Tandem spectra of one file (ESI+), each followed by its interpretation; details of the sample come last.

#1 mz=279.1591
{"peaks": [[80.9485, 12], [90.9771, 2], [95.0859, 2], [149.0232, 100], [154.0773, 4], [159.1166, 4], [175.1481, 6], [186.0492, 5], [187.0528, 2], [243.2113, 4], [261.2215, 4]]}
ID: Ion C16H23O4+, likely [M+H]+ of C16H22O4; structure open. Retention time: 105 s.
Possible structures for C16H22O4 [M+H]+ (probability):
- Diisobutyl phthalate, CC(C)COC(=O)c1ccccc1C(=O)OCC(C)C (0.29)
- Dibutyl phthalate, CCCCOC(=O)c1ccccc1C(=O)OCCCC (0.06)
- none of these (0.65)
Peak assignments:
- m/z 149.0232 C8H5O3+ loss of C8H18O
- m/z 159.1166 C12H15+ loss of C4H8O4
- m/z 175.1481 C13H19+ loss of C3H4O4

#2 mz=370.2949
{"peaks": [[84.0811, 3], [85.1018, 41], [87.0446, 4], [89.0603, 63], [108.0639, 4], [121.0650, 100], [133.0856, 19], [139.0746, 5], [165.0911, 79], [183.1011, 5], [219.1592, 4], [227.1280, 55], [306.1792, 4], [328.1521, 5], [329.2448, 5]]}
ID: Ion C21H40NO4+, likely [M+NH4]+ of C21H36O4; structure open. Retention time: 124 s.
Possible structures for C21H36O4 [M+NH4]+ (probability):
- CCCCCCC(C)(C)c1ccc(OCCOCCOCCO)cc1 (0.29)
- none of these (0.71)
Peak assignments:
- m/z 85.1018 C6H13+
- m/z 121.0650 C8H9O+
- m/z 165.0911 C10H13O2+
- m/z 219.1592 C11H23O4+ loss of C10H17N
- m/z 227.1280 C12H19O4+ loss of C9H21N

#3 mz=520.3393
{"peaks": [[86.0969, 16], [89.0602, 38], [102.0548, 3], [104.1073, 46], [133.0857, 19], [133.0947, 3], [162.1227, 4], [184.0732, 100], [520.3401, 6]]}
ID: lysophosphatidylcholine; LPC 18:2; C26H50NO7P; [M+H]+. The chain is known only by its carbons and double bonds. Retention time: 126 s.
Peak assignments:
- m/z 86.0969 C5H12N+
- m/z 104.1073 C5H14NO+
- m/z 184.0732 C5H15NO4P+
- m/z 520.3401 precursor

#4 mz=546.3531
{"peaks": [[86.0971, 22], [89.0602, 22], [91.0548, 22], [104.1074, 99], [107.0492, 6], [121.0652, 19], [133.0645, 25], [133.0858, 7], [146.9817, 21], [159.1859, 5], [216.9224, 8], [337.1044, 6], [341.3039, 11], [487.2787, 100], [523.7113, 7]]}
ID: [M+Na]+ of LPC 18:0, C26H54NO7P; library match, given at the level the spectrum supports. The spectrum gives chain length, not branching or attachment site. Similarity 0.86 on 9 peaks. Retention time: 291 s.
Peak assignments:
- m/z 86.0971 C5H12N+
- m/z 104.1074 C5H14NO+
- m/z 121.0652 C8H9O+
- m/z 146.9817 C2H5NaO4P+

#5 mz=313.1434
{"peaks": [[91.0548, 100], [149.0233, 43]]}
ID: Benzyl butyl phthalate, CCCCOC(=O)c1ccccc1C(=O)OCc1ccccc1 or a close isomer (C19H20O4, [M+H]+). Likely class: Benzene and substituted derivatives. Retention time: 67 s.
Possible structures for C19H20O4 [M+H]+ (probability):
- Benzyl butyl phthalate, CCCCOC(=O)c1ccccc1C(=O)OCc1ccccc1 (0.94)
- none of these (0.06)
Peak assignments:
- m/z 91.0548 C7H7+
- m/z 149.0233 C8H5O3+ loss of C11H16O

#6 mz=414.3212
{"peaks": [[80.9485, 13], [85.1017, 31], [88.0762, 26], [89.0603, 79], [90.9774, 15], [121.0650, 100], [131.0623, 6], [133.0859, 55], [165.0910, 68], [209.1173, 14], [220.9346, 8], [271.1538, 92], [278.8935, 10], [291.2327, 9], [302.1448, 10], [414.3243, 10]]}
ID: Ion formula C23H44NO5+; adduct and structure open. Retention time: 97 s.
Peak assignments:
- m/z 85.1017 C6H13+
- m/z 121.0650 C8H9O+
- m/z 165.0910 C10H13O2+
- m/z 209.1173 C12H17O3+
- m/z 414.3243 precursor

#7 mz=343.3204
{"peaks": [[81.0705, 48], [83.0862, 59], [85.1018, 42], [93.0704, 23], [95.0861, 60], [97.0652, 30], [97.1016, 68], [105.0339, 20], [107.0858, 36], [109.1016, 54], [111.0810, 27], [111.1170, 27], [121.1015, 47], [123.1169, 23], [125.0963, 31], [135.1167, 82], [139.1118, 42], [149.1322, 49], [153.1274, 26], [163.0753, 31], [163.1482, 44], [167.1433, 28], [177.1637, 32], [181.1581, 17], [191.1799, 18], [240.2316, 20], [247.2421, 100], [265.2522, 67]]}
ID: Ion C21H43O3+, likely [M+H]+ of C21H42O3; structure open. Retention time: 236 s.
Peak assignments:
- m/z 81.0705 C6H9+
- m/z 83.0862 C6H11+
- m/z 85.1018 C6H13+
- m/z 93.0704 C7H9+
- m/z 95.0861 C7H11+
- m/z 97.0652 C6H9O+
- m/z 97.1016 C7H13+
- m/z 107.0858 C8H11+
- m/z 109.1016 C8H13+
- m/z 111.0810 C7H11O+
- m/z 111.1170 C8H15+
- m/z 121.1015 C9H13+
- m/z 123.1169 C9H15+
- m/z 125.0963 C8H13O+
- m/z 135.1167 C10H15+
- m/z 139.1118 C9H15O+
- m/z 149.1322 C11H17+ loss of C10H26O3
- m/z 153.1274 C10H17O+ loss of C11H26O2
- m/z 163.1482 C12H19+ loss of C9H24O3
- m/z 167.1433 C11H19O+ loss of C10H24O2
- m/z 177.1637 C13H21+ loss of C8H22O3
- m/z 247.2421 C18H31+ loss of C3H12O3

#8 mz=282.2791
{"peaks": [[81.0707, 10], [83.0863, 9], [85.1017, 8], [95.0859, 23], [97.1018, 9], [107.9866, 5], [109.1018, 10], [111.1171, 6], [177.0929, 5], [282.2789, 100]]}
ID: Ion formula C18H36NO+; adduct and structure open. Retention time: 251 s.
Peak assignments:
- m/z 81.0707 C6H9+
- m/z 83.0863 C6H11+ loss of C12H25NO
- m/z 85.1017 C6H13+ loss of C12H23NO
- m/z 95.0859 C7H11+ loss of C11H25NO
- m/z 97.1018 C7H13+ loss of C11H23NO
- m/z 109.1018 C8H13+ loss of C10H23NO
- m/z 111.1171 C8H15+ loss of C10H21NO
- m/z 282.2789 precursor

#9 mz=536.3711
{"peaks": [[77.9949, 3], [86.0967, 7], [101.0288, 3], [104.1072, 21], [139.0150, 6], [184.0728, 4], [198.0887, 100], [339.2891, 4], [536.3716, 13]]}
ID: Ion formula C27H55NO7P+; adduct and structure open. Retention time: 161 s.
Possible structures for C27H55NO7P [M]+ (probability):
- CCCCCCCCC=CCCCCCCCC(=O)OCC(O)COP(=O)(OC)OCC[N+](C)(C)C (0.47)
- CCCCCCCCC=CCCCCCCCC(=O)OC(CO)COP(=O)(OC)OCC[N+](C)(C)C (in silico) (0.05)
- none of these (0.48)
Peak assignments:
- m/z 86.0967 C5H12N+
- m/z 104.1072 C5H14NO+
- m/z 198.0887 C10H14O4+•
- m/z 536.3716 precursor

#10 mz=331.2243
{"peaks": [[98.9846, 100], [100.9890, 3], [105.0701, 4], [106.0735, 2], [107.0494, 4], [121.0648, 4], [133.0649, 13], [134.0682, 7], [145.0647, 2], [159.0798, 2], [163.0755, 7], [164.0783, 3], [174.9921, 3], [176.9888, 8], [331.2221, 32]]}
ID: Ion formula C19H32NaO3+; adduct and structure open. Another ion of the same compound would help confirm this. Retention time: 137 s.
Peak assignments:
- m/z 133.0649 C9H9O+ loss of C10H23NaO2
- m/z 163.0755 C10H11O2+ loss of C9H21NaO
- m/z 331.2221 precursor

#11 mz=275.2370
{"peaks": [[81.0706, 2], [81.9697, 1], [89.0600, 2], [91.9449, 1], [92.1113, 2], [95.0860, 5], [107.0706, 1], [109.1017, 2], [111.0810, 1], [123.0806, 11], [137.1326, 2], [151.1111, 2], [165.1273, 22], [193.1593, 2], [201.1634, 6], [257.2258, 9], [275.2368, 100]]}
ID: Ion C19H31O+, likely [M+H]+ of C19H30O; structure open. Retention time: 264 s.
Possible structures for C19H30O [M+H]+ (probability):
- CC1(C)CCCC2(C)C1CCC1CC3CC12CCC3=O (0.11)
- CC1=CC(=O)C2CCC3C(C)(C)CCCC3(C)C2CC1 (0.04)
- none of these (0.85)
Peak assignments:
- m/z 81.0706 C6H9+ loss of C13H22O
- m/z 95.0860 C7H11+ loss of C12H20O
- m/z 109.1017 C8H13+ loss of C11H18O
- m/z 111.0810 C7H11O+ loss of C12H20
- m/z 123.0806 C8H11O+ loss of C11H20
- m/z 137.1326 C10H17+ loss of C9H14O
- m/z 165.1273 C11H17O+ loss of C8H14
- m/z 193.1593 C13H21O+ loss of C6H10
- m/z 275.2368 precursor

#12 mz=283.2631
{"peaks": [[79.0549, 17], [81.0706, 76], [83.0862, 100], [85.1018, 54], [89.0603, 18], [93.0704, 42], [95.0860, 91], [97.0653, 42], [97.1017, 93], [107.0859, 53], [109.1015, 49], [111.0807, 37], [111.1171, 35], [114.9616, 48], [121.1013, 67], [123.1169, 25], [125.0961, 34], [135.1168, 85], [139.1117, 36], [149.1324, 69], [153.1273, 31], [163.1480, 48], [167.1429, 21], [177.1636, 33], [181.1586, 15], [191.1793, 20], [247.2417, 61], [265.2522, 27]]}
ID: Ion formula C18H35O2+; adduct and structure open. Retention time: 91 s.
Peak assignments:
- m/z 79.0549 C6H7+
- m/z 81.0706 C6H9+
- m/z 83.0862 C6H11+
- m/z 85.1018 C6H13+ loss of C12H22O2
- m/z 93.0704 C7H9+ loss of C11H26O2
- m/z 95.0860 C7H11+ loss of C11H24O2
- m/z 97.0653 C6H9O+ loss of C12H26O
- m/z 97.1017 C7H13+ loss of C11H22O2
- m/z 107.0859 C8H11+ loss of C10H24O2
- m/z 109.1015 C8H13+ loss of C10H22O2
- m/z 111.0807 C7H11O+ loss of C11H24O
- m/z 111.1171 C8H15+ loss of C10H20O2
- m/z 121.1013 C9H13+ loss of C9H22O2
- m/z 123.1169 C9H15+ loss of C9H20O2
- m/z 125.0961 C8H13O+ loss of C10H22O
- m/z 135.1168 C10H15+ loss of C8H20O2
- m/z 139.1117 C9H15O+ loss of C9H20O
- m/z 149.1324 C11H17+ loss of C7H18O2
- m/z 153.1273 C10H17O+ loss of C8H18O
- m/z 167.1429 C11H19O+ loss of C7H16O
- m/z 181.1586 C12H21O+ loss of C6H14O

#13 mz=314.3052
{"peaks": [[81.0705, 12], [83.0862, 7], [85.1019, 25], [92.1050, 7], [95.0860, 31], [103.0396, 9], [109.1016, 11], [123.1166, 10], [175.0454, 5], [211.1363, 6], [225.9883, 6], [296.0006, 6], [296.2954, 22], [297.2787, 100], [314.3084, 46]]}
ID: Heptadecanoyl Ethanolamide, C19H39NO2, [M+H]+, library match (level 2). SMILES CCCCCCCCCCCCCCCCC(=O)NCCO Shorthand NAE 17:0. Chain, branch and double-bond positions are not determined. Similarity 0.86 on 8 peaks. Retention time: 298 s.
Peak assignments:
- m/z 81.0705 C6H9+
- m/z 83.0862 C6H11+
- m/z 85.1019 C6H13+
- m/z 95.0860 C7H11+
- m/z 109.1016 C8H13+
- m/z 123.1166 C9H15+ loss of C10H25NO2
- m/z 296.2954 C19H38NO+ loss of H2O
- m/z 314.3084 precursor

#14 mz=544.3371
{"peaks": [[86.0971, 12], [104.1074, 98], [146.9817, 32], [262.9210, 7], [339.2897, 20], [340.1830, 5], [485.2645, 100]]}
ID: Lipid LPC 18:1 (C26H52NO7P, [M+Na]+), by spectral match. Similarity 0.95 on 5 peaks. Retention time: 185 s.
Peak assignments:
- m/z 86.0971 C5H12N+
- m/z 104.1074 C5H14NO+
- m/z 146.9817 C2H5NaO4P+
- m/z 339.2897 C21H39O3+
- m/z 485.2645 C23H43NaO7P+ loss of C3H9N

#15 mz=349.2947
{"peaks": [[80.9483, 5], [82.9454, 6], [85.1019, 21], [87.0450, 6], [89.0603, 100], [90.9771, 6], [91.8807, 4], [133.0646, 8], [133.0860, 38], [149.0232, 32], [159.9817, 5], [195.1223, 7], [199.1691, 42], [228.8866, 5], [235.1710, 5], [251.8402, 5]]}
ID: Ion C19H41O5+, likely [M+H]+ of C19H40O5; structure open. Likely class: Organooxygen compounds. Retention time: 134 s.
Possible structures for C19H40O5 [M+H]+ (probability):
- 2-[2-[2-(2-undecoxyethoxy)ethoxy]ethoxy]ethanol, CCCCCCCCCCCOCCOCCOCCOCCO (0.28)
- 2-[2-[2-[2-(3-methyldecoxy)ethoxy]ethoxy]ethoxy]ethanol, CCCCCCCC(C)CCOCCOCCOCCOCCO (0.08)
- 2-[2-[2-[2-(9-methyldecoxy)ethoxy]ethoxy]ethoxy]ethanol, CC(C)CCCCCCCCOCCOCCOCCOCCO (0.06)
- 2-[2-[2-[2-(2-methyldecoxy)ethoxy]ethoxy]ethoxy]ethanol, CCCCCCCCC(C)COCCOCCOCCOCCO (0.04)
- 2-[2-[2-[2-(8-methyldecoxy)ethoxy]ethoxy]ethoxy]ethanol, CCC(C)CCCCCCCOCCOCCOCCOCCO (0.03)
- none of these (0.51)
Peak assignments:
- m/z 85.1019 C6H13+
- m/z 87.0450 C4H7O2+

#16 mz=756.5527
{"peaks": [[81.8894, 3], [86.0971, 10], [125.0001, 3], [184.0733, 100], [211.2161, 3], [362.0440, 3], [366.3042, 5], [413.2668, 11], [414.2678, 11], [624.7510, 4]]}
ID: Fragments are those of a phosphatidylcholine. Mass fits PC 34:3, C42H78NO8P, as [M+H]+. Retention time: 273 s.
Peak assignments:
- m/z 86.0971 C5H12N+
- m/z 184.0733 C5H15NO4P+
- m/z 413.2668 C19H42O7P+

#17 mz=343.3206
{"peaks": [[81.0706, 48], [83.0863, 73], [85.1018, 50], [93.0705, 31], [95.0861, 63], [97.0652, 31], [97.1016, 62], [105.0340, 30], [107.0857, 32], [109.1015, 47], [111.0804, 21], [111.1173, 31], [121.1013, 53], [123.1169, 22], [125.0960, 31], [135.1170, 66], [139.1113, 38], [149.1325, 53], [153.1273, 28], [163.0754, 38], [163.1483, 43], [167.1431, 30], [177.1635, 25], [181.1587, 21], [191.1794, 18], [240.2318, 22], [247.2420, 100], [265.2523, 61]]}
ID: Ion C21H43O3+, likely [M+H]+ of C21H42O3; structure open. Retention time: 256 s.
Peak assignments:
- m/z 81.0706 C6H9+
- m/z 83.0863 C6H11+
- m/z 85.1018 C6H13+
- m/z 93.0705 C7H9+
- m/z 95.0861 C7H11+
- m/z 97.0652 C6H9O+
- m/z 97.1016 C7H13+
- m/z 107.0857 C8H11+
- m/z 109.1015 C8H13+
- m/z 111.0804 C7H11O+
- m/z 111.1173 C8H15+
- m/z 121.1013 C9H13+
- m/z 123.1169 C9H15+
- m/z 125.0960 C8H13O+
- m/z 135.1170 C10H15+
- m/z 139.1113 C9H15O+
- m/z 149.1325 C11H17+ loss of C10H26O3
- m/z 153.1273 C10H17O+ loss of C11H26O2
- m/z 163.1483 C12H19+ loss of C9H24O3
- m/z 167.1431 C11H19O+ loss of C10H24O2
- m/z 181.1587 C12H21O+ loss of C9H22O2
- m/z 247.2420 C18H31+ loss of C3H12O3

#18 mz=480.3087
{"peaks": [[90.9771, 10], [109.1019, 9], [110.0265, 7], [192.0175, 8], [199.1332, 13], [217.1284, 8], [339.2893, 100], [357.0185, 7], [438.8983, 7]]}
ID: LPE 18:1, C23H46NO7P, [M+H]+; lysophosphatidylethanolamine by its class-specific fragments. Retention time: 187 s.
Peak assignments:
- m/z 109.1019 C8H13+
- m/z 199.1332 C11H19O3+

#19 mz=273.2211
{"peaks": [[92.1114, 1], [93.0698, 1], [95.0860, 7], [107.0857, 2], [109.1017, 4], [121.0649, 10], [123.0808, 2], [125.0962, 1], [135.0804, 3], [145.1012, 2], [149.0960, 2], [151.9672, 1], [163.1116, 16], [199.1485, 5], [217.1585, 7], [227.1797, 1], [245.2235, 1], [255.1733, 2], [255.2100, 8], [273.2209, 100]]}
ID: Ion formula C19H29O+; adduct and structure open. Retention time: 183 s.
Peak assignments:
- m/z 93.0698 C7H9+ loss of C12H20O
- m/z 95.0860 C7H11+ loss of C12H18O
- m/z 107.0857 C8H11+ loss of C11H18O
- m/z 109.1017 C8H13+ loss of C11H16O
- m/z 121.0649 C8H9O+ loss of C11H20
- m/z 123.0808 C8H11O+ loss of C11H18
- m/z 125.0962 C8H13O+ loss of C11H16
- m/z 135.0804 C9H11O+ loss of C10H18
- m/z 145.1012 C11H13+ loss of C8H16O
- m/z 149.0960 C10H13O+ loss of C9H16
- m/z 163.1116 C11H15O+ loss of C8H14
- m/z 199.1485 C15H19+ loss of C4H10O
- m/z 227.1797 C17H23+ loss of C2H6O
- m/z 273.2209 precursor

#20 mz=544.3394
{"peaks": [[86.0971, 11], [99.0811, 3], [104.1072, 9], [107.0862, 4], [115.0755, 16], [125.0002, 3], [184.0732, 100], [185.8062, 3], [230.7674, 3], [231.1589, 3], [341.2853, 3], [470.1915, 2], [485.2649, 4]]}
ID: Lipid: LPC 20:4 (C28H50NO7P, [M+H]+). Retention time: 105 s.
Peak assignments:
- m/z 86.0971 C5H12N+
- m/z 104.1072 C5H14NO+
- m/z 107.0862 C8H11+
- m/z 115.0755 C6H11O2+
- m/z 184.0732 C5H15NO4P+

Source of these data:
Source: Homo sapiens
Instrument: Exactive (Thermo Scientific)
Preparation in this study: Lipids extracted from cells, resuspended in chloroform/methanol 2:1; Ultimate 3000 UHPLC, Accucore C18 reverse phase column, Q Exactive Orbitrap, positive ESI, m/z 250-1800.
Material: hepatoma cells
Extract: chloroform/methanol
Strain: HepG2
Treatment: untreated control
Study: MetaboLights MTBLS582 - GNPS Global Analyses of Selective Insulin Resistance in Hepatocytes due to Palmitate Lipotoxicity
